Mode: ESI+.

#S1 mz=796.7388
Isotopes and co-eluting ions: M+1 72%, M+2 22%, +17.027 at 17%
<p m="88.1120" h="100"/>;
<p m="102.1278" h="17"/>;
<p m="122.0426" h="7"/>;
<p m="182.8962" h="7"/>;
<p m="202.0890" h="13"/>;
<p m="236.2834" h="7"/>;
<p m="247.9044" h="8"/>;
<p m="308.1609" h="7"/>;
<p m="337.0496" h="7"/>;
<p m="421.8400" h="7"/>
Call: Composition C49H98NO6+; not identified further. Retention 621 s. CE 23.

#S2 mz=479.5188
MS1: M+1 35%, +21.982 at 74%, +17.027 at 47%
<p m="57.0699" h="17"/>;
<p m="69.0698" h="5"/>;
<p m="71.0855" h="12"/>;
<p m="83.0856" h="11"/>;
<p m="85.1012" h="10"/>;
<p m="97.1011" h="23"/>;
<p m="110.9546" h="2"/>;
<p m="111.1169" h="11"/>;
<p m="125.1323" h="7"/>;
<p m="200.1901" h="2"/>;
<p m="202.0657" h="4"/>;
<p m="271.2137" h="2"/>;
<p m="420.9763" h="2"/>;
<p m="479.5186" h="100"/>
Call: Likely formula C33H66O ([M+H]+, ion C33H67O+). Retention 628 s. CE 23.
Assigned peaks: 57.0699 = C4H9+ | 69.0698 = C5H9+ | 71.0855 = C5H11+ | 83.0856 = C6H11+ | 85.1012 = C6H13+ | 97.1011 = C7H13+ | 111.1169 = C8H15+ | 125.1323 = C9H17+ | 479.5186 = precursor

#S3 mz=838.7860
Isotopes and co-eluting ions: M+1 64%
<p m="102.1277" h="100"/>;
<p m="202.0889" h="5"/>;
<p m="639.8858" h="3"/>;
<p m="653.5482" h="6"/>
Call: Composition C52H104NO6+; not identified further. Retention 650 s. CE 23.

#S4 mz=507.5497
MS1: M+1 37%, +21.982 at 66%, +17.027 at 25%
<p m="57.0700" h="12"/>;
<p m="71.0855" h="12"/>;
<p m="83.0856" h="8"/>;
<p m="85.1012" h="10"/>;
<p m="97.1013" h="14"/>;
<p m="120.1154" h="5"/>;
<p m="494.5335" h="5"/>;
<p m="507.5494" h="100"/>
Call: Ion formula probably C35H71O+. Retention 659 s. CE 23.
Assigned peaks: 57.0700 = C4H9+ | 71.0855 = C5H11+ | 83.0856 = C6H11+ | 85.1012 = C6H13+ | 97.1013 = C7H13+ | 507.5494 = precursor
Candidates for C35H70O [M+H]+, with the chance of each: 6-pentatriacontanone, CCCCCCCCCCCCCCCCCCCCCCCCCCCCCC(=O)CCCCC, p=0.05 | 18-pentatriacontanone, CCCCCCCCCCCCCCCCCC(=O)CCCCCCCCCCCCCCCCC, p=0.04 | pentatriacontan-16-one, CCCCCCCCCCCCCCCCCCCC(=O)CCCCCCCCCCCCCCC, p=0.04 | pentatriacontan-8-one, CCCCCCCCCCCCCCCCCCCCCCCCCCCC(=O)CCCCCCC, p=0.04 | none of these, p=0.83

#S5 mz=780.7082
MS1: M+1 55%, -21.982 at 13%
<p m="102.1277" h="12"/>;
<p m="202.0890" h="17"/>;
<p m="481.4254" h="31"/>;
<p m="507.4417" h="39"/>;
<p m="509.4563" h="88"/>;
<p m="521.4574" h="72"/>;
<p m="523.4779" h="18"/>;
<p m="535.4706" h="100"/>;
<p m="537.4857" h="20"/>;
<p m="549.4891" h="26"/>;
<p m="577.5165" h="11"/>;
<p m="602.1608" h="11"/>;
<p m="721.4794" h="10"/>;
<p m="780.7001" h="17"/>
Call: Composition C48H94NO6+; not identified further. Retention 671 s. CE 23.
Assigned peaks: 481.4254 = C30H57O4+ | 507.4417 = C32H59O4+ | 509.4563 = C32H61O4+ | 521.4574 = C33H61O4+ | 535.4706 = C34H63O4+ | 549.4891 = C35H65O4+ | 780.7001 = precursor

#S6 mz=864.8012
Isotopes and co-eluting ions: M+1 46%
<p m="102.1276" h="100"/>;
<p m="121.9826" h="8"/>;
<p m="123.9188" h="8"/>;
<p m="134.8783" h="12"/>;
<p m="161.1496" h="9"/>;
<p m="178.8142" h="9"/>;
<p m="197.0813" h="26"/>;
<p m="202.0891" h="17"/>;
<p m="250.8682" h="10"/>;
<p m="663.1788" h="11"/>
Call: Composition C54H106NO6+; not identified further. Retention 674 s. CE 23.
Assigned peaks: 197.0813 = C10H13O4+

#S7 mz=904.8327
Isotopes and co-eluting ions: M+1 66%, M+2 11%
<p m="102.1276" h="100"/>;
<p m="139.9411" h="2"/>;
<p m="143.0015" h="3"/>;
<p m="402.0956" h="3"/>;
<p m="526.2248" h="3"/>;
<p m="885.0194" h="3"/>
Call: Composition C57H110NO6+; not identified further. Retention 686 s. CE 23.

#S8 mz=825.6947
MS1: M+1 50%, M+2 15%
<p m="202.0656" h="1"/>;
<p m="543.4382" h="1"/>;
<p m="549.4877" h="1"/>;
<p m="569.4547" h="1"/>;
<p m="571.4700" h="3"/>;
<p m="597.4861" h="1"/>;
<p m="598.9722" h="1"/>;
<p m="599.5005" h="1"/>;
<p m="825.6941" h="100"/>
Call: Likely formula C51H94O6 ([M+Na]+, ion C51H94NaO6+). Retention 688 s. CE 23.
Assigned peaks: 543.4382 = C33H60NaO4+ | 549.4877 = C35H65O4+ | 569.4547 = C35H62NaO4+ | 571.4700 = C35H64NaO4+ | 597.4861 = C37H66NaO4+ | 599.5005 = C37H68NaO4+ | 825.6941 = precursor

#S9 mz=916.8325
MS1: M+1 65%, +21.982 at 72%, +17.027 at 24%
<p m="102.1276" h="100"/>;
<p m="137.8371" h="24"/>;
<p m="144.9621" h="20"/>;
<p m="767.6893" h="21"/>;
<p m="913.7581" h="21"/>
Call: Composition C58H110NO6+; not identified further. Retention 694 s. CE 23.

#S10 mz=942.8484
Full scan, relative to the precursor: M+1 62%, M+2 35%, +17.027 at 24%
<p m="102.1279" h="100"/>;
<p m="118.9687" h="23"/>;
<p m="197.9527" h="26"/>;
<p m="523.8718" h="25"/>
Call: Composition C60H112NO6+; not identified further. Retention 701 s. CE 23.

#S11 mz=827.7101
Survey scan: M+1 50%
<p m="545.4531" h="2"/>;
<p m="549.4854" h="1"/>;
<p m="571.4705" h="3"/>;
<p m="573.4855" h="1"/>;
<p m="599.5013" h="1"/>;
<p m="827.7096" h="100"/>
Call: Ion formula probably C51H96NaO6+. Retention 708 s. CE 23.
Assigned peaks: 545.4531 = C33H62NaO4+ | 549.4854 = C33H66NaO4+ | 571.4705 = C35H64NaO4+ | 573.4855 = C35H66NaO4+ | 599.5013 = C37H68NaO4+ | 827.7096 = precursor

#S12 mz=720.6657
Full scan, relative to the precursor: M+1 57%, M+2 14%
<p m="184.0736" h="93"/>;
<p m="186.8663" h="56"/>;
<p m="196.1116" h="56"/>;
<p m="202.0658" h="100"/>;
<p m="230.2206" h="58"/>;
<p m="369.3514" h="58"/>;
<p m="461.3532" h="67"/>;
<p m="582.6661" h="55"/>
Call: Level 4: C49H86NO2+. Retention 758 s. CE 23.
Assigned peaks: 196.1116 = C14H14N+ | 369.3514 = C27H45+

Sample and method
Source: Homo sapiens
Instrument: Thermo Orbitrap Exploris 240
Time: 48 hours post infection
Treatment: mock infection
Material: cultured fibroblast cells
Strain: HFF-hTERT fibroblasts
Sample: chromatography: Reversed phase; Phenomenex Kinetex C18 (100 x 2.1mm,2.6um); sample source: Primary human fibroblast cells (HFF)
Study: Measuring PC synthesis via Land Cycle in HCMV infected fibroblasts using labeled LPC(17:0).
